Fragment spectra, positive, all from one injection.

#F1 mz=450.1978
data = [(115.0393, 100, "C5H7O3+"), (85.0283, 77, "C4H5O2+"), (121.0655, 69, "C8H9O+"), (133.0493, 65, "C5H9O4+"), (87.0434, 63, "C4H7O2+"), (145.0610, 54), (97.0284, 53, "C5H5O2+"), (205.0874, 47, "C12H13O3+"), (217.0885, 46), (163.0749, 45, "C10H11O2+"), (187.0741, 40, "C12H11O2+"), (127.0387, 22, "C6H7O3+"), (175.0739, 22, "C11H11O2+"), (150.0800, 18), (235.0994, 18), (219.0191, 11), (247.1046, 11), (159.0826, 10), (156.1056, 10), (201.0973, 9), (111.0438, 9, "C6H7O2+"), (160.0839, 9), (167.0821, 9), (312.1260, 9, "C11H22NO9+ loss of C8H10O2"), (230.0919, 8), (176.0790, 8), (374.7753, 8), (295.1047, 8, "C11H19O9+ loss of C8H13NO2")]
Which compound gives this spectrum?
Ion formula C19H32NO11+; adduct and structure open. Likely class: Phenols. RT = 1.7 min

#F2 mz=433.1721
data = [(217.0866, 100, "C13H13O3+"), (145.0655, 86, "C10H9O+"), (175.0752, 76, "C11H11O2+"), (163.0717, 52), (117.0708, 40, "C9H9+"), (187.0773, 36, "C12H11O2+"), (135.0828, 27), (133.0501, 24, "C5H9O4+"), (199.0790, 23, "C6H15O7+"), (217.0455, 22), (117.0273, 16), (188.0894, 15), (145.0390, 15), (162.0972, 13), (177.0601, 12), (128.0598, 11), (85.0286, 11, "C4H5O2+"), (147.0815, 11, "C10H11O+"), (235.1021, 11), (107.0792, 10), (137.1135, 10), (129.0690, 10, "C10H9+"), (155.0661, 10), (157.0636, 10, "C11H9O+"), (141.0768, 9), (103.0559, 9, "C8H7+"), (189.0940, 9), (218.0948, 8)]
Best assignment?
Ion formula C19H29O11+; adduct and structure open. Likely class: Phenols. RT = 1.7 min

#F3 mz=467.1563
data = [(203.0343, 100, "C11H7O4+"), (305.1025, 95, "C16H17O6+ loss of C6H10O5"), (287.0928, 36, "C16H15O5+ loss of C6H12O6"), (202.0254, 29), (201.0164, 16), (147.0457, 16, "C9H7O2+"), (159.0429, 13, "C10H7O2+"), (306.1012, 9), (204.0384, 8), (288.1026, 7), (85.0288, 6, "C4H5O2+"), (145.0280, 5, "C9H5O2+"), (305.0456, 4), (102.9199, 4), (173.0236, 4), (323.0298, 4)]
Identity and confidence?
C22H27O11+; most likely C22H26O11 as [M+H]+. No structure assigned. Likely class: Coumarins and derivatives. RT = 2.2 min.
Ranked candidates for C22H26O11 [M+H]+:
  CC(C)(OC1OC(CO)C(O)C(O)C1O)C(O)COc1c2ccoc2cc2oc(=O)ccc12 0.27
  CC(C)(OC1OC(CO)C(O)C(O)C1O)C(O)COc1c2occc2cc2ccc(=O)oc12 0.04
  other 0.69

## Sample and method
Instrument: Maxis II HD Bruker q-TOF
Run type: standard
Dataset: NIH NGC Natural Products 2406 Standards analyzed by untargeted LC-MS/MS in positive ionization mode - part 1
